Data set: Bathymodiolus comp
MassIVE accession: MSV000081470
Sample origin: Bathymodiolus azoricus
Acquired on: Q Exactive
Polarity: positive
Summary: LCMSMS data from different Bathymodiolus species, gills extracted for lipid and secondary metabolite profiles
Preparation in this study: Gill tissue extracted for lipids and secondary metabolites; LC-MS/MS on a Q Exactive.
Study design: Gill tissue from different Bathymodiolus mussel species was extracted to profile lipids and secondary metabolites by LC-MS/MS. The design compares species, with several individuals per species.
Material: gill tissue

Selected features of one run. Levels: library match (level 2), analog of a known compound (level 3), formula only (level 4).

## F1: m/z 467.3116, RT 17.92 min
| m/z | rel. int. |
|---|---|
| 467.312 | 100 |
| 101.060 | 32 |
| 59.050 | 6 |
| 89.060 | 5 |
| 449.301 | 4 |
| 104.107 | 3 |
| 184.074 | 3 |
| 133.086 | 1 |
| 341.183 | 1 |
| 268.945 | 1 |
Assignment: Formula C25H42N2O6 ([M+H]+), rings plus double bonds: 6. No structure assigned.
Annotated peaks: m/z 59.050 C3H7O+; m/z 101.060 C5H9O2+; m/z 104.107 C5H14NO+; m/z 449.301 C25H41N2O5+ loss of H2O; m/z 467.312 C25H43N2O6+ (precursor)

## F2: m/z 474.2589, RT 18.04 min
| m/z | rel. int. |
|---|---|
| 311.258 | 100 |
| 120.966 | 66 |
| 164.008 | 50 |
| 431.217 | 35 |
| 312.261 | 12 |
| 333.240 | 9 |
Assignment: Likely formula C21H42NO7P ([M+Na]+, ion C21H42NNaO7P+). Likely class: Glycerophospholipids.
Annotated peaks: m/z 164.008 C2H8NNaO4P+; m/z 333.240 C19H34NaO3+ loss of C2H8NO4P; m/z 431.217 C19H37NaO7P+ loss of C2H5N

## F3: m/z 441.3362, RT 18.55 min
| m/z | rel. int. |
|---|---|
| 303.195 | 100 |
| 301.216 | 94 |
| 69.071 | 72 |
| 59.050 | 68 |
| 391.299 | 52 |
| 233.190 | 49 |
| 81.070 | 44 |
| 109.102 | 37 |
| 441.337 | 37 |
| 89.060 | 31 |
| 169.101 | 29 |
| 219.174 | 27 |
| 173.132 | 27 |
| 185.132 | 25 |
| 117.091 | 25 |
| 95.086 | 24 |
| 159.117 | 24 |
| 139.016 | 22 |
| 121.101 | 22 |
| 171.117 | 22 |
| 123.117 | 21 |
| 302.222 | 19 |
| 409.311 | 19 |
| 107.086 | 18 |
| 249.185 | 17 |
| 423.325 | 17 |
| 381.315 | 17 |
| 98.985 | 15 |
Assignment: Ion formula C29H45O3+; adduct and structure open. Likely class: Steroids and steroid derivatives.
Annotated peaks: m/z 59.050 C3H7O+; m/z 69.071 C5H9+; m/z 81.070 C6H9+; m/z 95.086 C7H11+; m/z 107.086 C8H11+; m/z 109.102 C8H13+; m/z 117.091 C6H13O2+; m/z 121.101 C9H13+; m/z 123.117 C9H15+; m/z 159.117 C12H15+; m/z 169.101 C13H13+; m/z 171.117 C13H15+; m/z 173.132 C13H17+; m/z 185.132 C14H17+; m/z 219.174 C15H23O+; m/z 233.190 C16H25O+; m/z 249.185 C16H25O2+ loss of C13H20O; m/z 301.216 C20H29O2+ loss of C9H16O; m/z 303.195 C19H27O3+ loss of C10H18; m/z 381.315 C27H41O+ loss of C2H4O2; m/z 391.299 C28H39O+ loss of CH6O2; m/z 409.311 C28H41O2+ loss of CH4O; m/z 441.337 C29H45O3+ (precursor)

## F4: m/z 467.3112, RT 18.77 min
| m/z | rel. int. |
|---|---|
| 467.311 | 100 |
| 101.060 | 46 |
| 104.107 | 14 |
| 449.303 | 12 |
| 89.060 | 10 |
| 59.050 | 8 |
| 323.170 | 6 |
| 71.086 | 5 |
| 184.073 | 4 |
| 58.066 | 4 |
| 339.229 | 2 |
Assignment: Level 4: C25H42N2O6 | [M+H]+.
Annotated peaks: m/z 58.066 C3H8N+; m/z 59.050 C3H7O+; m/z 71.086 C5H11+; m/z 101.060 C5H9O2+; m/z 104.107 C5H14NO+; m/z 339.229 C18H31N2O4+ loss of C7H12O2; m/z 449.303 C25H41N2O5+ loss of H2O; m/z 467.311 C25H43N2O6+ (precursor)

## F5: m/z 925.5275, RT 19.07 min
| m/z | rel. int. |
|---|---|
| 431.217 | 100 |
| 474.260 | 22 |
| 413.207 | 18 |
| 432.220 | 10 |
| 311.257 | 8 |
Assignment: Ion formula C42H84N2NaO14P2+; adduct and structure open. Likely class: Glycerophospholipids.
Annotated peaks: m/z 311.257 C17H36NaO3+; m/z 474.260 C21H42NNaO7P+

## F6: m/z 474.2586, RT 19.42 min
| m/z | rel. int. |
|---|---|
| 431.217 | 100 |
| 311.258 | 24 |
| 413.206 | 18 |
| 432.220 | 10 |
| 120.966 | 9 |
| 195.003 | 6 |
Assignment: Ion formula C21H42NNaO7P+; adduct and structure open. Likely class: Glycerophospholipids.
Annotated peaks: m/z 195.003 C3H9NaO6P+; m/z 311.258 C17H36NaO3+ loss of C4H6NO4P; m/z 413.206 C19H35NaO6P+ loss of C2H7NO; m/z 431.217 C19H37NaO7P+ loss of C2H5N

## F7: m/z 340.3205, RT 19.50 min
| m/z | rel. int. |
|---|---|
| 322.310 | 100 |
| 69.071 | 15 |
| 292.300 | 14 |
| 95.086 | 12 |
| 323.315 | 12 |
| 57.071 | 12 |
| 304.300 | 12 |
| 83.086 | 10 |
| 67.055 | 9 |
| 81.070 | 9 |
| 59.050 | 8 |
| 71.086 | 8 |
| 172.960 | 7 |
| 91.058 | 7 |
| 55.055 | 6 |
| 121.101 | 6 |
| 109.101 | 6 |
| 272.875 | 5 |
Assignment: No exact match. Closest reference: SPB 17:1;O2 ([M+H]+ 286.2741), shifted by +54.0470 (+C4H6). That gives C21H41NO2 ([M+H]+). Treat the relationship as a lead only.
Annotated peaks: m/z 55.055 C4H7+; m/z 57.071 C4H9+; m/z 67.055 C5H7+; m/z 69.071 C5H9+; m/z 71.086 C5H11+; m/z 81.070 C6H9+; m/z 83.086 C6H11+; m/z 95.086 C7H11+; m/z 109.101 C8H13+; m/z 121.101 C9H13+; m/z 292.300 C20H38N+ loss of CH4O2; m/z 304.300 C21H38N+ loss of 2 H2O; m/z 322.310 C21H40NO+ loss of H2O

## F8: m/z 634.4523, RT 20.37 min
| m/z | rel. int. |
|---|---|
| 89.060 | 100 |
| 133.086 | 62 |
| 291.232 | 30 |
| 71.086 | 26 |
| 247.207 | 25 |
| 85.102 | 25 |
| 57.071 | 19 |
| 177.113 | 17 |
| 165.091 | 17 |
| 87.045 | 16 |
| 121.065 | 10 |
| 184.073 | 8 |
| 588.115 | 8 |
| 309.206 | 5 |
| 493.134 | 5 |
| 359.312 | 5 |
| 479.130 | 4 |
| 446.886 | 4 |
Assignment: Formula C33H60O10, ion [M+NH4]+. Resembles Nonoxynol-9 (CCCCCCCCCc1ccc(OCCOCCOCCOCCOCCOCCOCCOCCOCCO)cc1) but not peak for peak; possibly an isomer. Compound class: Benzenoids > Phenol ethers.
Annotated peaks: m/z 57.071 C4H9+; m/z 71.086 C5H11+; m/z 85.102 C6H13+; m/z 87.045 C4H7O2+; m/z 89.060 C4H9O2+; m/z 121.065 C8H9O+; m/z 133.086 C6H13O3+; m/z 165.091 C10H13O2+; m/z 177.113 C8H17O4+; m/z 247.207 C17H27O+; m/z 291.232 C19H31O2+

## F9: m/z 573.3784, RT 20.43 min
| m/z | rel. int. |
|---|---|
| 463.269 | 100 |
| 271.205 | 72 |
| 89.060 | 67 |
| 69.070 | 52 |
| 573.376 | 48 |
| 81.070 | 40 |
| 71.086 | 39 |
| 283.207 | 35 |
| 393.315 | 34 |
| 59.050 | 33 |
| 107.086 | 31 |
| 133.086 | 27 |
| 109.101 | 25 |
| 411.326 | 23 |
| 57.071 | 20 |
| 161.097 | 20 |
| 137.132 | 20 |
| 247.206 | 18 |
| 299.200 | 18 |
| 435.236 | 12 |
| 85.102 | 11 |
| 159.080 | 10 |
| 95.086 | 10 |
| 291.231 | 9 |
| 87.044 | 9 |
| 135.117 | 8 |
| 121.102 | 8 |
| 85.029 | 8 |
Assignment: Likely formula C34H52O7 ([M+H]+, ion C34H53O7+).
Annotated peaks: m/z 57.071 C4H9+; m/z 59.050 C3H7O+; m/z 69.070 C5H9+; m/z 71.086 C5H11+; m/z 81.070 C6H9+; m/z 85.029 C4H5O2+; m/z 85.102 C6H13+; m/z 87.044 C4H7O2+; m/z 95.086 C7H11+; m/z 107.086 C8H11+; m/z 109.101 C8H13+; m/z 121.102 C9H13+; m/z 135.117 C10H15+; m/z 137.132 C10H17+; m/z 159.080 C11H11O+; m/z 161.097 C11H13O+; m/z 247.206 C17H27O+; m/z 283.207 C20H27O+; m/z 393.315 C28H41O+ loss of C6H12O6; m/z 411.326 C28H43O2+ loss of C6H10O5; m/z 463.269 C26H39O7+ loss of C8H14; m/z 573.376 C34H53O7+ (precursor)

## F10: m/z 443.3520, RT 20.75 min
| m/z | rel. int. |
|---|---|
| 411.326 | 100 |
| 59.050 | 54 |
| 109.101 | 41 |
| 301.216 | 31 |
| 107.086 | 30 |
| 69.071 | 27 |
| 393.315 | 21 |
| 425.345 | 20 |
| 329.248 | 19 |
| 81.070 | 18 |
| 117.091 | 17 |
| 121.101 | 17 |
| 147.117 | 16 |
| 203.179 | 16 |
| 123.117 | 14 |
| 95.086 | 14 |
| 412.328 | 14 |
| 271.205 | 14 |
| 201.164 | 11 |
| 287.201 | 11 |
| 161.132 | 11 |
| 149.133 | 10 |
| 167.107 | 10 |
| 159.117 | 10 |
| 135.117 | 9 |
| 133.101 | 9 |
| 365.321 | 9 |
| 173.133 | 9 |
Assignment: Ion formula C29H47O3+; adduct and structure open.
Annotated peaks: m/z 59.050 C3H7O+; m/z 69.071 C5H9+; m/z 81.070 C6H9+; m/z 95.086 C7H11+; m/z 107.086 C8H11+; m/z 109.101 C8H13+; m/z 117.091 C6H13O2+; m/z 121.101 C9H13+; m/z 123.117 C9H15+; m/z 133.101 C10H13+; m/z 135.117 C10H15+; m/z 147.117 C11H15+; m/z 149.133 C11H17+; m/z 159.117 C12H15+; m/z 167.107 C10H15O2+; m/z 173.133 C13H17+; m/z 201.164 C15H21+; m/z 203.179 C15H23+; m/z 271.205 C19H27O+ loss of C10H20O2; m/z 287.201 C19H27O2+ loss of C10H20O; m/z 329.248 C22H33O2+ loss of C7H14O; m/z 365.321 C27H41+ loss of C2H6O3; m/z 411.326 C28H43O2+ loss of CH4O

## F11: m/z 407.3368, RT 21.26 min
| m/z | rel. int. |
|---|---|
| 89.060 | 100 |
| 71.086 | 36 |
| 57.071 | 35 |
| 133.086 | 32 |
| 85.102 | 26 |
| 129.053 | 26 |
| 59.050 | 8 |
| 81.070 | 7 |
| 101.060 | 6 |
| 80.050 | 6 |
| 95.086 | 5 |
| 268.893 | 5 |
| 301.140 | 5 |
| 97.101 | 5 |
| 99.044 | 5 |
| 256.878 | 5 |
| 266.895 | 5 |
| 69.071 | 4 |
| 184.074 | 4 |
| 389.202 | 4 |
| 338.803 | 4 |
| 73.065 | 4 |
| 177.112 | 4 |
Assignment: Likely formula C22H46O6 ([M+H]+, ion C22H47O6+). Likely class: Organooxygen compounds.
Annotated peaks: m/z 57.071 C4H9+; m/z 59.050 C3H7O+; m/z 69.071 C5H9+; m/z 71.086 C5H11+; m/z 73.065 C4H9O+; m/z 81.070 C6H9+; m/z 85.102 C6H13+; m/z 95.086 C7H11+; m/z 97.101 C7H13+; m/z 99.044 C5H7O2+; m/z 101.060 C5H9O2+
Structure candidates for C22H46O6 [M+H]+, most likely first: 0.30 Laureth-5, CCCCCCCCCCCCOCCOCCOCCOCCOCCO; 0.04 CCCCCCCCC(C)CCOCCOCCOCCOCCOCCO; 0.66 something else

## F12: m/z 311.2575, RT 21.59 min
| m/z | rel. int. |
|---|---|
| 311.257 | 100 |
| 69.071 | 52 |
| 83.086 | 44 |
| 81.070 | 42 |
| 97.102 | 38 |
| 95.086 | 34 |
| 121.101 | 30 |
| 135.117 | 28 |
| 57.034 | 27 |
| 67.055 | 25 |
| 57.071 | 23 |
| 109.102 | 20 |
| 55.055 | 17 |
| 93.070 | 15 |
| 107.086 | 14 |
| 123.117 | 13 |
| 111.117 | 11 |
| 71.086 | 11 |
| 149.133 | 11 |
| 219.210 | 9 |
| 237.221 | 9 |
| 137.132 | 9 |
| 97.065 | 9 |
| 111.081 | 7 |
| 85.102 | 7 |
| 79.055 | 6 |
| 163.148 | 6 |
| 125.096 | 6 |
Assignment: Ion formula C19H35O3+; adduct and structure open. Likely class: Glycerolipids. May be an in-source fragment.
Annotated peaks: m/z 55.055 C4H7+; m/z 57.034 C3H5O+; m/z 57.071 C4H9+; m/z 67.055 C5H7+; m/z 69.071 C5H9+; m/z 71.086 C5H11+; m/z 79.055 C6H7+; m/z 81.070 C6H9+; m/z 83.086 C6H11+; m/z 85.102 C6H13+; m/z 93.070 C7H9+; m/z 95.086 C7H11+; m/z 97.065 C6H9O+; m/z 97.102 C7H13+; m/z 107.086 C8H11+; m/z 109.102 C8H13+; m/z 111.081 C7H11O+; m/z 111.117 C8H15+; m/z 121.101 C9H13+ loss of C10H22O3; m/z 123.117 C9H15+ loss of C10H20O3; m/z 125.096 C8H13O+ loss of C11H22O2; m/z 135.117 C10H15+ loss of C9H20O3; m/z 137.132 C10H17+ loss of C9H18O3; m/z 149.133 C11H17+ loss of C8H18O3; m/z 163.148 C12H19+ loss of C7H16O3; m/z 219.210 C16H27+ loss of C3H8O3; m/z 237.221 C16H29O+ loss of C3H6O2; m/z 311.257 C19H35O3+ (precursor)

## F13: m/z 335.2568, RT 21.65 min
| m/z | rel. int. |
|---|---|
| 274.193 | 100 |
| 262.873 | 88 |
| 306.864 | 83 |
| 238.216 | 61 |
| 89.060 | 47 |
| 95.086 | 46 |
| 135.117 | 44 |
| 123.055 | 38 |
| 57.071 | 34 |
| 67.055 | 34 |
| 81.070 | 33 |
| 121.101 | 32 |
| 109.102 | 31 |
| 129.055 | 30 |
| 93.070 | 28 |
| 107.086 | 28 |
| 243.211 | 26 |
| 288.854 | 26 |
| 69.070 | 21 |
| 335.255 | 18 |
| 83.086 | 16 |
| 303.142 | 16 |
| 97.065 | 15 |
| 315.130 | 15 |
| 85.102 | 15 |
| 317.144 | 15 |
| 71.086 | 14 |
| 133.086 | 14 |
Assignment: Ion formula C21H35O3+; adduct and structure open. May be an in-source fragment.
Annotated peaks: m/z 57.071 C4H9+; m/z 67.055 C5H7+; m/z 69.070 C5H9+; m/z 71.086 C5H11+; m/z 81.070 C6H9+; m/z 83.086 C6H11+; m/z 85.102 C6H13+; m/z 93.070 C7H9+; m/z 95.086 C7H11+; m/z 97.065 C6H9O+; m/z 107.086 C8H11+; m/z 109.102 C8H13+; m/z 121.101 C9H13+; m/z 129.055 C6H9O3+; m/z 135.117 C10H15+; m/z 243.211 C18H27+ loss of C3H8O3; m/z 274.193 C18H26O2+•; m/z 335.255 C21H35O3+ (precursor)

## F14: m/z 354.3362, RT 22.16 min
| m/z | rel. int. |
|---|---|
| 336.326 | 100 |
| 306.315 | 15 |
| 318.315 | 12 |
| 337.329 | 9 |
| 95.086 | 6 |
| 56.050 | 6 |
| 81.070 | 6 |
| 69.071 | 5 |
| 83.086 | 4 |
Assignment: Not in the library, but it fragments like SPB 17:1;O2 offset by +68.0626 = +C5H8. Ion C22H44NO2+, neutral C22H43NO2. The scaffold is a hypothesis.
Annotated peaks: m/z 56.050 C3H6N+; m/z 69.071 C5H9+; m/z 81.070 C6H9+; m/z 83.086 C6H11+; m/z 95.086 C7H11+; m/z 306.315 C21H40N+ loss of CH4O2; m/z 318.315 C22H40N+ loss of 2 H2O; m/z 336.326 C22H42NO+ loss of H2O

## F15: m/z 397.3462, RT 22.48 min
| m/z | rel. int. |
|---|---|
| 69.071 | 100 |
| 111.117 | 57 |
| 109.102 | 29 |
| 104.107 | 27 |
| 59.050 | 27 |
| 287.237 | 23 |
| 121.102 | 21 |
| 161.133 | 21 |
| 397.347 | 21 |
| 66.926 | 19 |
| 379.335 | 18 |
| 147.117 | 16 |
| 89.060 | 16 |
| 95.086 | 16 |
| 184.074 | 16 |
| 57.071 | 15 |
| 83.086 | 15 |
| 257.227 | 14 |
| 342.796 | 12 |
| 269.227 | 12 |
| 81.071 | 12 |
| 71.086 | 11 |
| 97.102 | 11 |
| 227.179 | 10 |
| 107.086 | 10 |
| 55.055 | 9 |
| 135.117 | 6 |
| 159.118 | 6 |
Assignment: Ion formula C28H45O+; adduct and structure open. Likely class: Steroids and steroid derivatives.
Annotated peaks: m/z 55.055 C4H7+; m/z 57.071 C4H9+; m/z 59.050 C3H7O+; m/z 69.071 C5H9+; m/z 71.086 C5H11+; m/z 81.071 C6H9+; m/z 83.086 C6H11+; m/z 95.086 C7H11+; m/z 97.102 C7H13+; m/z 107.086 C8H11+; m/z 109.102 C8H13+; m/z 111.117 C8H15+; m/z 121.102 C9H13+; m/z 135.117 C10H15+; m/z 147.117 C11H15+; m/z 159.118 C12H15+; m/z 161.133 C12H17+; m/z 227.179 C17H23+ loss of C11H22O; m/z 257.227 C19H29+ loss of C9H16O; m/z 269.227 C20H29+ loss of C8H16O; m/z 287.237 C20H31O+ loss of C8H14; m/z 397.347 C28H45O+ (precursor)

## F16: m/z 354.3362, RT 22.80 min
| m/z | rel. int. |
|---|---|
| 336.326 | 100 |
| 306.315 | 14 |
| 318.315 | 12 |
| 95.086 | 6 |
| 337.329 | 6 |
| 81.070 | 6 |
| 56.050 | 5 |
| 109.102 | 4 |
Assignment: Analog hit: SPB 17:1;O2 | [M+H]+ | delta +68.0626 | +C5H8. That gives C22H43NO2 ([M+H]+). Treat the relationship as a lead only.
Annotated peaks: m/z 56.050 C3H6N+; m/z 81.070 C6H9+; m/z 95.086 C7H11+; m/z 109.102 C8H13+; m/z 306.315 C21H40N+ loss of CH4O2; m/z 336.326 C22H42NO+ loss of H2O

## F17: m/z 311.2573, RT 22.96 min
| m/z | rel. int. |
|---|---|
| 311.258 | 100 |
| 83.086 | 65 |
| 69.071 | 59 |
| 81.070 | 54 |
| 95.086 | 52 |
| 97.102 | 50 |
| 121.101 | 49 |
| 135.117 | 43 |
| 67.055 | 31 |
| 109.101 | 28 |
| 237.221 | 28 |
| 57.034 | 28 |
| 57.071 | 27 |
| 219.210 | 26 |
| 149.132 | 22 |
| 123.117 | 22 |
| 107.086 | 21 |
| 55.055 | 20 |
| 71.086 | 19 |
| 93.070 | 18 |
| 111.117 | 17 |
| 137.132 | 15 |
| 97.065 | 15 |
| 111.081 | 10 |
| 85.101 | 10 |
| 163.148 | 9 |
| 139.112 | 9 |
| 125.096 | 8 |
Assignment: Ion formula C19H35O3+; adduct and structure open. Likely class: Glycerolipids. May be an in-source fragment.
Annotated peaks: m/z 55.055 C4H7+; m/z 57.034 C3H5O+; m/z 57.071 C4H9+; m/z 67.055 C5H7+; m/z 69.071 C5H9+; m/z 71.086 C5H11+; m/z 81.070 C6H9+; m/z 83.086 C6H11+; m/z 85.101 C6H13+; m/z 93.070 C7H9+; m/z 95.086 C7H11+; m/z 97.065 C6H9O+; m/z 97.102 C7H13+; m/z 107.086 C8H11+; m/z 109.101 C8H13+; m/z 111.081 C7H11O+; m/z 111.117 C8H15+; m/z 121.101 C9H13+ loss of C10H22O3; m/z 123.117 C9H15+ loss of C10H20O3; m/z 125.096 C8H13O+ loss of C11H22O2; m/z 135.117 C10H15+ loss of C9H20O3; m/z 137.132 C10H17+ loss of C9H18O3; m/z 139.112 C9H15O+ loss of C10H20O2; m/z 149.132 C11H17+ loss of C8H18O3; m/z 163.148 C12H19+ loss of C7H16O3; m/z 219.210 C16H27+ loss of C3H8O3; m/z 237.221 C16H29O+ loss of C3H6O2; m/z 311.258 C19H35O3+ (precursor)

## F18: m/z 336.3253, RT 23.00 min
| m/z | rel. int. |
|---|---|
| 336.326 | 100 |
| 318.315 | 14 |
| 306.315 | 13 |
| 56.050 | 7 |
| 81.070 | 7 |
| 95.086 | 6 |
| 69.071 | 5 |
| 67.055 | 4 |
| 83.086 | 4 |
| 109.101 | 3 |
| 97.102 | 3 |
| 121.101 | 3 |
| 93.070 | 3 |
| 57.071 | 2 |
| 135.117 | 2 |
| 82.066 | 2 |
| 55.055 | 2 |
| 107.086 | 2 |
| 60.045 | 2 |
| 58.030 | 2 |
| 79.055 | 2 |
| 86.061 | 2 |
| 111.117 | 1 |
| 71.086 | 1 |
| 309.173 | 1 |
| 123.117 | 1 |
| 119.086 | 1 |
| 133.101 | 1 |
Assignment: Ion formula C22H42NO+; adduct and structure open.
Annotated peaks: m/z 55.055 C4H7+; m/z 56.050 C3H6N+; m/z 57.071 C4H9+; m/z 58.030 C2H4NO+; m/z 60.045 C2H6NO+; m/z 67.055 C5H7+; m/z 69.071 C5H9+; m/z 71.086 C5H11+; m/z 79.055 C6H7+; m/z 81.070 C6H9+; m/z 82.066 C5H8N+; m/z 83.086 C6H11+; m/z 86.061 C4H8NO+; m/z 93.070 C7H9+; m/z 95.086 C7H11+; m/z 97.102 C7H13+; m/z 107.086 C8H11+; m/z 109.101 C8H13+; m/z 111.117 C8H15+; m/z 119.086 C9H11+; m/z 121.101 C9H13+; m/z 123.117 C9H15+; m/z 133.101 C10H13+; m/z 135.117 C10H15+; m/z 306.315 C21H40N+ loss of CH2O; m/z 318.315 C22H40N+ loss of H2O; m/z 336.326 C22H42NO+ (precursor)

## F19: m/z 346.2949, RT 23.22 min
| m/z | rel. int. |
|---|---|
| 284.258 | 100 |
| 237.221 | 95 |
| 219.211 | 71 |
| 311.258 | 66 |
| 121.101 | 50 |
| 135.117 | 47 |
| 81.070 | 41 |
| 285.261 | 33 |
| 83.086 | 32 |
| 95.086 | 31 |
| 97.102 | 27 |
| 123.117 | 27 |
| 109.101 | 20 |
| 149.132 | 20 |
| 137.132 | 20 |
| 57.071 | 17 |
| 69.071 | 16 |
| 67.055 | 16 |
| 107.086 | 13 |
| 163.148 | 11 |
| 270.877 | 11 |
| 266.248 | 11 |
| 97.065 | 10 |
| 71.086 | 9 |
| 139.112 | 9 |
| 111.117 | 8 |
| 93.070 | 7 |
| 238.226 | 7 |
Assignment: Ion formula C19H40NO4+; adduct and structure open. Likely class: Glycerolipids.
Annotated peaks: m/z 57.071 C4H9+; m/z 67.055 C5H7+; m/z 69.071 C5H9+; m/z 71.086 C5H11+; m/z 81.070 C6H9+; m/z 83.086 C6H11+; m/z 93.070 C7H9+; m/z 95.086 C7H11+; m/z 97.065 C6H9O+; m/z 97.102 C7H13+; m/z 107.086 C8H11+; m/z 109.101 C8H13+; m/z 111.117 C8H15+; m/z 121.101 C9H13+; m/z 123.117 C9H15+; m/z 135.117 C10H15+; m/z 137.132 C10H17+; m/z 139.112 C9H15O+; m/z 149.132 C11H17+ loss of C8H23NO4; m/z 163.148 C12H19+ loss of C7H21NO4; m/z 219.211 C16H27+ loss of C3H13NO4; m/z 237.221 C16H29O+ loss of C3H11NO3; m/z 266.248 C17H32NO+ loss of C2H8O3; m/z 284.258 C17H34NO2+ loss of C2H6O2; m/z 311.258 C19H35O3+ loss of H2O + NH3

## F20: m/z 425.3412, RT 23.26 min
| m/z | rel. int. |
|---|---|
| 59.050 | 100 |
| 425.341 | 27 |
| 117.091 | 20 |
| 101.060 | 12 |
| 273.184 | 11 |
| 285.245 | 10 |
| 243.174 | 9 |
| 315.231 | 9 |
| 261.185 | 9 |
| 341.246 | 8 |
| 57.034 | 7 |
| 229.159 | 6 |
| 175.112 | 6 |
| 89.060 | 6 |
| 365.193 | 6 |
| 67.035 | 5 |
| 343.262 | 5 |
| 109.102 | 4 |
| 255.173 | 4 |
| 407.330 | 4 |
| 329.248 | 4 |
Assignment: Ion formula C29H45O2+; adduct and structure open.
Annotated peaks: m/z 57.034 C3H5O+; m/z 59.050 C3H7O+; m/z 101.060 C5H9O2+; m/z 109.102 C8H13+; m/z 117.091 C6H13O2+; m/z 175.112 C12H15O+; m/z 229.159 C16H21O+ loss of C13H24O; m/z 243.174 C17H23O+ loss of C12H22O; m/z 261.185 C17H25O2+ loss of C12H20; m/z 329.248 C22H33O2+ loss of C7H12; m/z 407.330 C29H43O+ loss of H2O; m/z 425.341 C29H45O2+ (precursor)

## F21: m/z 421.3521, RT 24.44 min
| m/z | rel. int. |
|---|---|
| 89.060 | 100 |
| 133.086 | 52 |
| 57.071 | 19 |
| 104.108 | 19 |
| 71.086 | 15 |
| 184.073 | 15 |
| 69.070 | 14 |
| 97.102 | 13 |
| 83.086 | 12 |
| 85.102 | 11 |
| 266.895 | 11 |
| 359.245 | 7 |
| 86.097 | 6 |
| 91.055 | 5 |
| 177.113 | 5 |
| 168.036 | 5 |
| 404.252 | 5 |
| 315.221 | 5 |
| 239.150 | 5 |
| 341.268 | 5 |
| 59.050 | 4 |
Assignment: Likely formula C23H48O6 ([M+H]+, ion C23H49O6+). Likely class: Organooxygen compounds.
Annotated peaks: m/z 57.071 C4H9+; m/z 59.050 C3H7O+; m/z 69.070 C5H9+; m/z 71.086 C5H11+; m/z 83.086 C6H11+; m/z 85.102 C6H13+; m/z 91.055 C7H7+; m/z 97.102 C7H13+; m/z 239.150 C10H23O6+ loss of C13H26
Structure candidates for C23H48O6 [M+H]+, most likely first: 0.30 2-[2-[2-[2-(2-tridecoxyethoxy)ethoxy]ethoxy]ethoxy]ethanol, CCCCCCCCCCCCCOCCOCCOCCOCCOCCO; 0.14 CC(C)CCCCCCCCCCOCCOCCOCCOCCOCCO; 0.56 something else

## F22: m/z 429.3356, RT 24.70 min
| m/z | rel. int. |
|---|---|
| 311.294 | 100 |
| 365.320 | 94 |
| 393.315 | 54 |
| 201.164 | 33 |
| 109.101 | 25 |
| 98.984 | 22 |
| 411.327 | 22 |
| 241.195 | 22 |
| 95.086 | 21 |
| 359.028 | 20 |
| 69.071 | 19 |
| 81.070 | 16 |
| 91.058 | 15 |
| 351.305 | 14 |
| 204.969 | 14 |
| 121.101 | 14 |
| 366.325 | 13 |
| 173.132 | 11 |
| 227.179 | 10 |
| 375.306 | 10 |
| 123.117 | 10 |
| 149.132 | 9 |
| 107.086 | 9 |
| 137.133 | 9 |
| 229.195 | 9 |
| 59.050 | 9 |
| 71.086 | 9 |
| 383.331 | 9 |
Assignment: Ion formula C28H45O3+; adduct and structure open.
Annotated peaks: m/z 59.050 C3H7O+; m/z 69.071 C5H9+; m/z 71.086 C5H11+; m/z 81.070 C6H9+; m/z 95.086 C7H11+; m/z 107.086 C8H11+; m/z 109.101 C8H13+; m/z 121.101 C9H13+; m/z 123.117 C9H15+; m/z 137.133 C10H17+; m/z 149.132 C11H17+; m/z 173.132 C13H17+; m/z 201.164 C15H21+; m/z 229.195 C17H25+; m/z 241.195 C18H25+ loss of C10H20O3; m/z 311.294 C20H39O2+ loss of C8H6O; m/z 351.305 C26H39+ loss of C2H6O3; m/z 365.320 C27H41+ loss of CH2O2 + H2O; m/z 375.306 C28H39+ loss of 3 H2O; m/z 383.331 C27H43O+ loss of CH2O2; m/z 393.315 C28H41O+ loss of 2 H2O; m/z 411.327 C28H43O2+ loss of H2O
